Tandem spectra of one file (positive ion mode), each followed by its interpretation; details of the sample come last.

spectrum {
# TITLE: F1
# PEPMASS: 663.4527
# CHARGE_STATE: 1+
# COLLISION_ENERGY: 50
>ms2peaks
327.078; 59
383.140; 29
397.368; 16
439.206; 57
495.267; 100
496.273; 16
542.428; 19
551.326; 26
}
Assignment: Not annotated. tR 1187 s.

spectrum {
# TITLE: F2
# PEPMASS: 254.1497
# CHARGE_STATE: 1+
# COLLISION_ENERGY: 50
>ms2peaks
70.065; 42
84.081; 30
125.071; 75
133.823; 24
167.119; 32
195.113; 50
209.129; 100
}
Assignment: Ion formula C12H20N3O3+; adduct and structure open. Confidence 0.92. tR 1187 s.
Annotated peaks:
  m/z 70.065 C4H8N+
  m/z 84.081 C5H10N+
  m/z 125.071 C6H9N2O+
  m/z 167.119 C9H15N2O+
  m/z 195.113 C10H15N2O2+
  m/z 209.129 C11H17N2O2+

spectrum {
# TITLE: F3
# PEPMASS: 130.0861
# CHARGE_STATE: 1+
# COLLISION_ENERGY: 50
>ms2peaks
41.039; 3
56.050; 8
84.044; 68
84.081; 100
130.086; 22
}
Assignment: Likely formula C6H11NO2 ([M+H]+, ion C6H12NO2+). Confidence 0.99. tR 1188 s.
Candidates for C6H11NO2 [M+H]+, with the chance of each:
  0.35 Pipecolic acid, O=C(O)C1CCCCN1
  0.65 none of these
Annotated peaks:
  m/z 56.050 C3H6N+
  m/z 84.044 C4H6NO+
  m/z 84.081 C5H10N+
  m/z 130.086 C6H12NO2+ precursor

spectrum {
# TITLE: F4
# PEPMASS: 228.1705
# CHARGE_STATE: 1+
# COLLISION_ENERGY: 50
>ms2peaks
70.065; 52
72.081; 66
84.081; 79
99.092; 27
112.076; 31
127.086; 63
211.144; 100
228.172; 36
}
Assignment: Ion formula C11H22N3O2+; adduct and structure open. Confidence 0.97. tR 1188 s.
Annotated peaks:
  m/z 70.065 C4H8N+
  m/z 72.081 C4H10N+
  m/z 84.081 C5H10N+
  m/z 99.092 C5H11N2+
  m/z 112.076 C6H10NO+
  m/z 127.086 C6H11N2O+
  m/z 211.144 C11H19N2O2+
  m/z 228.172 C11H22N3O2+ precursor

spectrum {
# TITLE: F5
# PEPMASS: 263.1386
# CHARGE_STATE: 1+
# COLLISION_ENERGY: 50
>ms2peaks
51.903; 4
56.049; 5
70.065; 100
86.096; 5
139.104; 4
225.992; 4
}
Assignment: Likely formula C14H18N2O3 ([M+H]+, ion C14H19N2O3+). Confidence 0.96. tR 1188 s.
Candidates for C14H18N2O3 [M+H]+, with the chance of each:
  0.16 Prolylyphenylalanine, O=C(O)C(Cc1ccccc1)NC(=O)C1CCCN1
  0.84 none of these
Annotated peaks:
  m/z 56.049 C3H6N+
  m/z 70.065 C4H8N+
  m/z 86.096 C5H12N+

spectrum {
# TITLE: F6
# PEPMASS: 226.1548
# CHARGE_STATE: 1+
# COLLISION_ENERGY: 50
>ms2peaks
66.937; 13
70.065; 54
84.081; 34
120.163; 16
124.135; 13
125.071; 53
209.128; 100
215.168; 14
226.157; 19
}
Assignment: Likely formula C11H19N3O2 ([M+H]+, ion C11H20N3O2+). Confidence 0.80. tR 1188 s.
Candidates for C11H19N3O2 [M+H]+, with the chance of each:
  0.30 NCCCCC1NC(=O)C2CCCN2C1=O
  0.70 none of these
Annotated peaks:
  m/z 70.065 C4H8N+
  m/z 84.081 C5H10N+
  m/z 125.071 C6H9N2O+
  m/z 209.128 C11H17N2O2+
  m/z 226.157 C11H20N3O2+ precursor

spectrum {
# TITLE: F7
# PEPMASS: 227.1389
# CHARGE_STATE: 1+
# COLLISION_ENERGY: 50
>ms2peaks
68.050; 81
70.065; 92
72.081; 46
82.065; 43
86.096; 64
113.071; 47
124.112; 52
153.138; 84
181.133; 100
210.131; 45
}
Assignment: Likely formula C11H18N2O3 ([M+H]+, ion C11H19N2O3+). Confidence 0.95. tR 1188 s.
Candidates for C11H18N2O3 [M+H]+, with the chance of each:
  0.12 cyclo(L-Leu-L-4-Hyp), CC(C)CC1NC(=O)C2CC(O)CN2C1=O
  0.10 CC(C)CC1NC(=O)C2C(O)CCN2C1=O
  0.07 CCC(C)C1NC(=O)C2C(O)CCN2C1=O
  0.04 CCC(C)C1NC(=O)C2CCC(O)N2C1=O
  0.04 Staphyloamide A, CCC(C)C1NC(=O)C2(O)CCCN2C1=O
  0.63 none of these
Annotated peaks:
  m/z 68.050 C4H6N+
  m/z 70.065 C4H8N+
  m/z 72.081 C4H10N+
  m/z 82.065 C5H8N+
  m/z 86.096 C5H12N+
  m/z 113.071 C5H9N2O+
  m/z 124.112 C8H14N+
  m/z 153.138 C9H17N2+
  m/z 181.133 C10H17N2O+

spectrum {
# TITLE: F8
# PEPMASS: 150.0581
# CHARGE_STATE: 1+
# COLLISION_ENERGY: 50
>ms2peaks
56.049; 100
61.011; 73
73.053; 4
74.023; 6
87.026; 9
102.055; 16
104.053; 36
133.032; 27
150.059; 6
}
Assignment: Methionine, C5H11NO2S, [M+H]+, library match (level 2). SMILES CSCCC(N)C(=O)O. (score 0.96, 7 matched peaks). tR 1188 s.
Annotated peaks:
  m/z 56.049 C3H6N+
  m/z 61.011 C2H5S+
  m/z 74.023 C2H4NO2+
  m/z 87.026 C4H7S+
  m/z 102.055 C4H8NO2+
  m/z 104.053 C4H10NS+
  m/z 133.032 C5H9O2S+
  m/z 150.059 C5H12NO2S+ precursor

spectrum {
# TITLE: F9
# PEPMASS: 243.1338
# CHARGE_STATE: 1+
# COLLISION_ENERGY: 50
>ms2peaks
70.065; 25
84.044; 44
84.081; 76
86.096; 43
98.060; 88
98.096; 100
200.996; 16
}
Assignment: Ion formula C11H19N2O4+; adduct and structure open. Confidence 0.99. tR 1188 s.
Annotated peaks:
  m/z 70.065 C4H8N+
  m/z 84.044 C4H6NO+
  m/z 84.081 C5H10N+
  m/z 86.096 C5H12N+
  m/z 98.060 C5H8NO+
  m/z 98.096 C6H12N+

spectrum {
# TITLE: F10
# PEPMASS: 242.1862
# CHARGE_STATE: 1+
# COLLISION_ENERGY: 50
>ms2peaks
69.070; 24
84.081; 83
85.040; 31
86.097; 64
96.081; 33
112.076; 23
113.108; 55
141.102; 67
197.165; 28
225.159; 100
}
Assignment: Likely formula C12H23N3O2 ([M+H]+, ion C12H24N3O2+). Confidence 0.73. tR 1189 s.
Candidates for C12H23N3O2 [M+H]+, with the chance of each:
  0.34 3-(4-aminobutyl)-6-(2-methylpropyl)piperazine-2,5-dione, CC(C)CC1NC(=O)C(CCCCN)NC1=O
  0.12 3-(4-aminobutyl)-6-[(2S)-butan-2-yl]piperazine-2,5-dione, CCC(C)C1NC(=O)C(CCCCN)NC1=O (in silico)
  0.54 none of these
Annotated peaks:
  m/z 69.070 C5H9+
  m/z 84.081 C5H10N+
  m/z 85.040 C3H5N2O+
  m/z 86.097 C5H12N+
  m/z 96.081 C6H10N+
  m/z 112.076 C6H10NO+
  m/z 113.108 C6H13N2+
  m/z 141.102 C7H13N2O+
  m/z 197.165 C11H21N2O+
  m/z 225.159 C12H21N2O2+

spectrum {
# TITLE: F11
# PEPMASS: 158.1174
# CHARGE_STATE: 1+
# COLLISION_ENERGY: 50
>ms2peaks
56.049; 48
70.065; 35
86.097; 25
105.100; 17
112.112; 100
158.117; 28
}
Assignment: Likely formula C8H15NO2 ([M+H]+, ion C8H16NO2+). Class: Carboxylic acids and derivatives. Confidence 0.91. tR 1189 s.
Candidates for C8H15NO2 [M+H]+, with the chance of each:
  0.10 1,3-dimethylpiperidine-2-carboxylic acid, CC1CCCN(C)C1C(=O)O
  0.90 none of these
Annotated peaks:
  m/z 56.049 C3H6N+
  m/z 70.065 C4H8N+
  m/z 86.097 C5H12N+
  m/z 112.112 C7H14N+
  m/z 158.117 C8H16NO2+ precursor

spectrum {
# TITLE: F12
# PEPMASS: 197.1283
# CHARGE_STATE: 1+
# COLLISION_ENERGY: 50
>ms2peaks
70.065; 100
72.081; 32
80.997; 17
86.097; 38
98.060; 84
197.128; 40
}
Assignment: Ion formula C10H17N2O2+; adduct and structure open. Confidence 1.00. tR 1189 s.
Annotated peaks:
  m/z 70.065 C4H8N+
  m/z 72.081 C4H10N+
  m/z 80.997 C4HO2+
  m/z 86.097 C5H12N+
  m/z 98.060 C5H8NO+
  m/z 197.128 C10H17N2O2+ precursor

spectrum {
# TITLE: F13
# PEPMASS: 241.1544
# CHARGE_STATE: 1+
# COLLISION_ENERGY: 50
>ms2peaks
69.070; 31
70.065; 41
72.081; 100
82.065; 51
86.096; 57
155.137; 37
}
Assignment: Ion formula C12H21N2O3+; adduct and structure open. Class: Carboxylic acids and derivatives. Confidence 1.00. tR 1189 s.
Annotated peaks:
  m/z 69.070 C5H9+
  m/z 70.065 C4H8N+
  m/z 72.081 C4H10N+
  m/z 82.065 C5H8N+
  m/z 86.096 C5H12N+

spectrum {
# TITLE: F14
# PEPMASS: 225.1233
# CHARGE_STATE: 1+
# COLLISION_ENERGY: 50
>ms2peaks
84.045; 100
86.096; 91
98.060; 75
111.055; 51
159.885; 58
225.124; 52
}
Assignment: Ion formula C11H17N2O3+; adduct and structure open. Confidence 0.97. tR 1189 s.
Candidates, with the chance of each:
  0.14 Pyroglutamylleucine, CC(C)CC(NC(=O)C1CCC(=O)N1)C(=O)O as [M+H-H2O]+
  0.04 5-[2-oxo-3-(5-oxopyrrolidin-2-yl)propyl]pyrrolidin-2-one, O=C(CC1CCC(=O)N1)CC1CCC(=O)N1 as [M+H]+
  0.82 none of these
Annotated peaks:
  m/z 84.045 C4H6NO+
  m/z 86.096 C5H12N+
  m/z 98.060 C5H8NO+
  m/z 111.055 C5H7N2O+
  m/z 225.124 C11H17N2O3+ precursor

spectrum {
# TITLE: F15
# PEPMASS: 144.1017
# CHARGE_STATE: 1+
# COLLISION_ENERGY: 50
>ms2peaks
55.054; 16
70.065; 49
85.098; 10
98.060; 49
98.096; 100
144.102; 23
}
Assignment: Ion formula C7H14NO2+; adduct and structure open. Confidence 1.00. tR 1189 s.
Annotated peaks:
  m/z 55.054 C4H7+
  m/z 70.065 C4H8N+
  m/z 98.060 C5H8NO+
  m/z 98.096 C6H12N+
  m/z 144.102 C7H14NO2+ precursor

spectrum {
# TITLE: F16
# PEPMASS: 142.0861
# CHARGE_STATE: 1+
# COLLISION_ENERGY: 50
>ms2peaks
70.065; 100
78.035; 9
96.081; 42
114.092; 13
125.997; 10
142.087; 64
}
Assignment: Ion formula C7H12NO2+; adduct and structure open. Confidence 1.00. tR 1189 s.
Candidates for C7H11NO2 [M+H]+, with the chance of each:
  0.18 CC1OC(=O)C2CCCN12
  0.82 none of these
Annotated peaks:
  m/z 70.065 C4H8N+
  m/z 78.035 C5H4N+
  m/z 96.081 C6H10N+
  m/z 114.092 C6H12NO+
  m/z 142.087 C7H12NO2+ precursor

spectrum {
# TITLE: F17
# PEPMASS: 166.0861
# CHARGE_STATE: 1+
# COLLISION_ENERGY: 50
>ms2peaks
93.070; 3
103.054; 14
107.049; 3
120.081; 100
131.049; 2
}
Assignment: [M+H]+ of Phenylalanine (C9H11NO2); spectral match. c1ccccc1CC(N)C(=O)O. tR 1189 s.
Annotated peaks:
  m/z 93.070 C7H9+
  m/z 103.054 C8H7+
  m/z 107.049 C7H7O+
  m/z 120.081 C8H10N+
  m/z 131.049 C9H7O+

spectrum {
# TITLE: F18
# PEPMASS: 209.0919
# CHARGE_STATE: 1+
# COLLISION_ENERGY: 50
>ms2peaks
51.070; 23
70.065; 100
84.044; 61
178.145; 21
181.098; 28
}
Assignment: Ion formula C10H13N2O3+; adduct and structure open. Confidence 0.99. tR 1190 s.
Candidates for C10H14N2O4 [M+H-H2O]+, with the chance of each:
  0.16 PyroGlu-Pro, O=C1CCC(C(=O)N2CCCC2C(=O)O)N1
  0.84 none of these
Annotated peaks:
  m/z 70.065 C4H8N+
  m/z 84.044 C4H6NO+
  m/z 181.098 C9H13N2O2+

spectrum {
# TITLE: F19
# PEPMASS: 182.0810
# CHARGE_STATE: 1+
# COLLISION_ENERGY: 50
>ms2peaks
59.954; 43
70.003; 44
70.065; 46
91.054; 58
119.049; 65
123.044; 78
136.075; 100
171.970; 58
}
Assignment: Likely formula C9H11NO3 ([M+H]+, ion C9H12NO3+). Confidence 0.86. tR 1190 s.
Candidates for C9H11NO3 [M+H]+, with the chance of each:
  0.37 Tyrosine, NC(Cc1ccc(O)cc1)C(=O)O
  0.04 3-Hydroxyphenylalanine, NC(Cc1cccc(O)c1)C(=O)O
  0.59 none of these
Annotated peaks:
  m/z 70.065 C4H8N+
  m/z 91.054 C7H7+
  m/z 119.049 C8H7O+
  m/z 123.044 C7H7O2+
  m/z 136.075 C8H10NO+

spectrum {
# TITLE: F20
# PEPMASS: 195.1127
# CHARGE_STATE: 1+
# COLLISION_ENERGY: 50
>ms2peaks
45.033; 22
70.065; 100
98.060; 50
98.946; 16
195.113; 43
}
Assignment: Likely formula C10H14N2O2 ([M+H]+, ion C10H15N2O2+). Confidence 0.91. tR 1190 s.
Candidates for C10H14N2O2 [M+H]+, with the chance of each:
  0.25 O=C1C2CCCN2C(=O)C2CCCN12
  0.75 none of these
Annotated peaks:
  m/z 45.033 C2H5O+
  m/z 70.065 C4H8N+
  m/z 98.060 C5H8NO+
  m/z 195.113 C10H15N2O2+ precursor

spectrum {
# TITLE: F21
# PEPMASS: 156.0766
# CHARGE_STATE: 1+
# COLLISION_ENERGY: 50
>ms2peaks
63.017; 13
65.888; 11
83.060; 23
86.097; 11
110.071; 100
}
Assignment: Likely formula C6H9N3O2 ([M+H]+, ion C6H10N3O2+). Confidence 0.91. tR 1190 s.
Candidates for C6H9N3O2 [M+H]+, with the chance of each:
  0.37 histidine, NC(Cc1c[nH]cn1)C(=O)O
  0.63 none of these
Annotated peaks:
  m/z 83.060 C4H7N2+
  m/z 110.071 C5H8N3+

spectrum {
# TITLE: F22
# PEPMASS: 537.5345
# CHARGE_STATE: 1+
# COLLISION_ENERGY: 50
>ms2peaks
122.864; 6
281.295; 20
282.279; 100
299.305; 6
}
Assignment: Likely formula C34H68N2O2 ([M+H]+, ion C34H69N2O2+). Confidence 0.99. tR 1190 s.
Candidates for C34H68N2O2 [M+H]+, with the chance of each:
  0.56 N-[2-(hexadecanoylamino)ethyl]hexadecanamide, CCCCCCCCCCCCCCCC(=O)NCCNC(=O)CCCCCCCCCCCCCCC
  0.04 2-hexyl-N-[2-(2-hexyldecanoylamino)ethyl]decanamide, CCCCCCCCC(CCCCCC)C(=O)NCCNC(=O)C(CCCCCC)CCCCCCCC
  0.40 none of these
Annotated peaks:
  m/z 281.295 C18H37N2+
  m/z 282.279 C18H36NO+
  m/z 299.305 C18H39N2O+

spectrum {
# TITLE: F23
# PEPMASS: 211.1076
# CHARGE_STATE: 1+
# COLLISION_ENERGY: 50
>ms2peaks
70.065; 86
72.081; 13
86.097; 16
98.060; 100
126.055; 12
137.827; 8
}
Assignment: Ion formula C10H15N2O3+; adduct and structure open. Confidence 0.99. tR 1190 s.
Annotated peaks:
  m/z 70.065 C4H8N+
  m/z 72.081 C4H10N+
  m/z 86.097 C5H12N+
  m/z 98.060 C5H8NO+
  m/z 126.055 C6H8NO2+

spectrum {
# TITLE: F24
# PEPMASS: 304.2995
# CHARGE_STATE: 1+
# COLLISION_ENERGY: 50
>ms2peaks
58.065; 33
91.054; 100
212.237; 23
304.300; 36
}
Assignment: Ion formula C21H38N+; adduct and structure open. Confidence 1.00. tR 1190 s.
Annotated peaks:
  m/z 58.065 C3H8N+
  m/z 91.054 C7H7+
  m/z 212.237 C14H30N+
  m/z 304.300 C21H38N+ precursor

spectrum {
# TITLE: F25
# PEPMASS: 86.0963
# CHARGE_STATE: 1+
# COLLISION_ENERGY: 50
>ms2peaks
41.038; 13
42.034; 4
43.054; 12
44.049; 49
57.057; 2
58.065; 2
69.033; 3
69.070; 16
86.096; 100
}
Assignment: Ion formula C5H12N+; adduct and structure open. Confidence 1.00. tR 1190 s.
Annotated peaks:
  m/z 41.038 C3H5+
  m/z 42.034 C2H4N+
  m/z 43.054 C3H7+
  m/z 44.049 C2H6N+
  m/z 69.070 C5H9+
  m/z 86.096 C5H12N+ precursor

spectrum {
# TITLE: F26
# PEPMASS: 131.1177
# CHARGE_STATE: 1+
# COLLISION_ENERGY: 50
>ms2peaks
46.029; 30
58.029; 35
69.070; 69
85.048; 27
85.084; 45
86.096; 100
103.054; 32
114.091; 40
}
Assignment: Likely formula C6H14N2O ([M+H]+, ion C6H15N2O+). Confidence 0.97. tR 1191 s.
Candidates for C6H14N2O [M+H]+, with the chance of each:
  0.45 N-(5-aminopentyl)formamide, NCCCCCNC=O
  0.55 none of these
Annotated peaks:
  m/z 46.029 CH4NO+
  m/z 58.029 C2H4NO+
  m/z 69.070 C5H9+
  m/z 86.096 C5H12N+
  m/z 114.091 C6H12NO+

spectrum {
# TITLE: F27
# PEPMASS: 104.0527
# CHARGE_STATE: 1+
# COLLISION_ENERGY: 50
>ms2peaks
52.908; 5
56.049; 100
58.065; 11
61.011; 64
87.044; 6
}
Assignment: Likely formula C4H9NS ([M+H]+, ion C4H10NS+). Confidence 0.94. tR 1191 s.
Candidates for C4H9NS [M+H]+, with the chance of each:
  0.17 CSCCC=N (in silico)
  0.10 1-(methylsulfanylmethyl)aziridine, CSCN1CC1
  0.05 N-(methylsulfanylmethyl)ethenamine, C=CNCSC
  0.68 none of these
Annotated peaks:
  m/z 56.049 C3H6N+
  m/z 58.065 C3H8N+
  m/z 61.011 C2H5S+

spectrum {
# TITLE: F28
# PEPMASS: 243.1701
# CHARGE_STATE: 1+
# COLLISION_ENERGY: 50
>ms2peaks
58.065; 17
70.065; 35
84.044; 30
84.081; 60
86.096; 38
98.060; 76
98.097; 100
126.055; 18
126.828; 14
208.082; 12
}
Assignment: Ion formula C12H23N2O3+; adduct and structure open. Confidence 0.96. tR 1191 s.
Annotated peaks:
  m/z 58.065 C3H8N+
  m/z 70.065 C4H8N+
  m/z 84.044 C4H6NO+
  m/z 84.081 C5H10N+
  m/z 86.096 C5H12N+
  m/z 98.060 C5H8NO+
  m/z 98.097 C6H12N+
  m/z 126.055 C6H8NO2+

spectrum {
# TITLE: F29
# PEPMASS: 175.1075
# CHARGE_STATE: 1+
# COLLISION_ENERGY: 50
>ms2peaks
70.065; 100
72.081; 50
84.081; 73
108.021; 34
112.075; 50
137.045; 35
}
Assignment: Ion formula C7H15N2O3+; adduct and structure open. Confidence 0.99. tR 1191 s.
Candidates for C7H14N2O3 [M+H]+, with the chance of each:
  0.20 N-epsilon-Formyl-L-lysine, NC(CCCCNC=O)C(=O)O
  0.80 none of these
Annotated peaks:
  m/z 70.065 C4H8N+
  m/z 72.081 C4H10N+
  m/z 84.081 C5H10N+
  m/z 112.075 C6H10NO+

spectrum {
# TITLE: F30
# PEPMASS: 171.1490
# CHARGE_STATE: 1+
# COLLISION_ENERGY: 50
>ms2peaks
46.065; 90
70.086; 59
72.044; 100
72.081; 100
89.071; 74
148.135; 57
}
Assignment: Likely formula C9H18N2O ([M+H]+, ion C9H19N2O+). Confidence 0.92. tR 1191 s.
Annotated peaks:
  m/z 46.065 C2H8N+
  m/z 72.044 C3H6NO+
  m/z 72.081 C4H10N+
  m/z 89.071 C3H9N2O+

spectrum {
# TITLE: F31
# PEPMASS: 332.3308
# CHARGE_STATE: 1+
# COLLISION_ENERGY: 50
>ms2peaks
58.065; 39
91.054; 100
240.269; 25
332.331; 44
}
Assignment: Ion formula C23H42N+; adduct and structure open. Confidence 1.00. tR 1191 s.
Annotated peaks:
  m/z 58.065 C3H8N+
  m/z 91.054 C7H7+
  m/z 240.269 C16H34N+
  m/z 332.331 C23H42N+ precursor

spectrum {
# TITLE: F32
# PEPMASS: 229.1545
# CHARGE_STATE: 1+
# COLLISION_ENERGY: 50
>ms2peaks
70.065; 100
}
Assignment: Ion formula C11H21N2O3+; adduct and structure open. Confidence 0.95. tR 1191 s.
Candidates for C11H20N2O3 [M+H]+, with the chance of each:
  0.13 Pro-ile, CCC(C)C(NC(=O)C1CCCN1)C(=O)O
  0.87 none of these
Annotated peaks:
  m/z 70.065 C4H8N+

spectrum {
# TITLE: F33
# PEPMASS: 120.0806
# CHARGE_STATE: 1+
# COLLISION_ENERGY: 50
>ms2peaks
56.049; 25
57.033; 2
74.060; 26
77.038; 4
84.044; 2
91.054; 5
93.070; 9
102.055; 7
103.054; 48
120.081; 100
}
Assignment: Ion formula C8H10N+; adduct and structure open. Possibly formed in the source. Confidence 1.00. tR 1191 s.
Annotated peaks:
  m/z 56.049 C3H6N+
  m/z 77.038 C6H5+
  m/z 91.054 C7H7+
  m/z 93.070 C7H9+
  m/z 103.054 C8H7+
  m/z 120.081 C8H10N+ precursor

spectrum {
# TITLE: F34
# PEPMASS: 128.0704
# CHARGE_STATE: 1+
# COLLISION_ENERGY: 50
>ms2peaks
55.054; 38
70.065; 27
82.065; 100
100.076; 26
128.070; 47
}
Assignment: Ion formula C6H10NO2+; adduct and structure open. Confidence 1.00. tR 1191 s.
Candidates, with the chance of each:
  0.31 O=C(O)C1=NCCCC1 as [M+H]+
  0.07 Isoguvacine, O=C(O)C1=CCNCC1 as [M+H]+
  0.04 O=C(O)C1CCC(O)CN1 as [M+H-H2O]+
  0.04 4-Methylene-proline, C=C1CNC(C(=O)O)C1 as [M+H]+
  0.54 none of these
Annotated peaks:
  m/z 55.054 C4H7+
  m/z 70.065 C4H8N+
  m/z 82.065 C5H8N+
  m/z 100.076 C5H10NO+
  m/z 128.070 C6H10NO2+ precursor

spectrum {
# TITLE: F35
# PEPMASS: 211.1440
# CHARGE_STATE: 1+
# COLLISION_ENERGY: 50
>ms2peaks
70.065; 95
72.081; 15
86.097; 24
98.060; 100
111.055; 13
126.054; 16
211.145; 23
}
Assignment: Ion formula C11H19N2O2+; adduct and structure open. Class: Carboxylic acids and derivatives. Confidence 1.00. tR 1191 s.
Annotated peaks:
  m/z 70.065 C4H8N+
  m/z 72.081 C4H10N+
  m/z 86.097 C5H12N+
  m/z 98.060 C5H8NO+
  m/z 111.055 C5H7N2O+
  m/z 126.054 C6H8NO2+
  m/z 211.145 C11H19N2O2+ precursor

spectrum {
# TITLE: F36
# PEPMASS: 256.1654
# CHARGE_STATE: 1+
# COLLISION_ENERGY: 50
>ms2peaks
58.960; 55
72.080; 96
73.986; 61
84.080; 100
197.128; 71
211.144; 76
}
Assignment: Tentative composition C12H22N3O3+. Class: Carboxylic acids and derivatives. Confidence 0.65. tR 1192 s.
Annotated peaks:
  m/z 72.080 C4H10N+
  m/z 84.080 C5H10N+
  m/z 197.128 C10H17N2O2+
  m/z 211.144 C11H19N2O2+

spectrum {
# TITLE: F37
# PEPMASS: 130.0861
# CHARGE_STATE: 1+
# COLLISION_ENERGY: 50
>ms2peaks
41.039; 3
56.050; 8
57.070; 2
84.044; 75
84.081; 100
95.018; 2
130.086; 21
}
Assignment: Ion formula C6H12NO2+; adduct and structure open. Possibly formed in the source. Confidence 1.00. tR 1192 s.
Annotated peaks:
  m/z 56.050 C3H6N+
  m/z 84.044 C4H6NO+
  m/z 84.081 C5H10N+
  m/z 130.086 C6H12NO2+ precursor

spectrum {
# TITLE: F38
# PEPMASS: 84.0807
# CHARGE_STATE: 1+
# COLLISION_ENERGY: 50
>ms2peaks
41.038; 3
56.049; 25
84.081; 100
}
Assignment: Ion formula C5H10N+; adduct and structure open. Confidence 0.99. tR 1192 s.
Annotated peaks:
  m/z 41.038 C3H5+
  m/z 56.049 C3H6N+
  m/z 84.081 C5H10N+ precursor

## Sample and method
Organism or sample type: Escherichia coli
Acquired on: Thermo Orbitrap Exploris 240
Strain: clinical isolate
Time: 0 h
Material: culture supernatant
Dose: 4x MIC
Project: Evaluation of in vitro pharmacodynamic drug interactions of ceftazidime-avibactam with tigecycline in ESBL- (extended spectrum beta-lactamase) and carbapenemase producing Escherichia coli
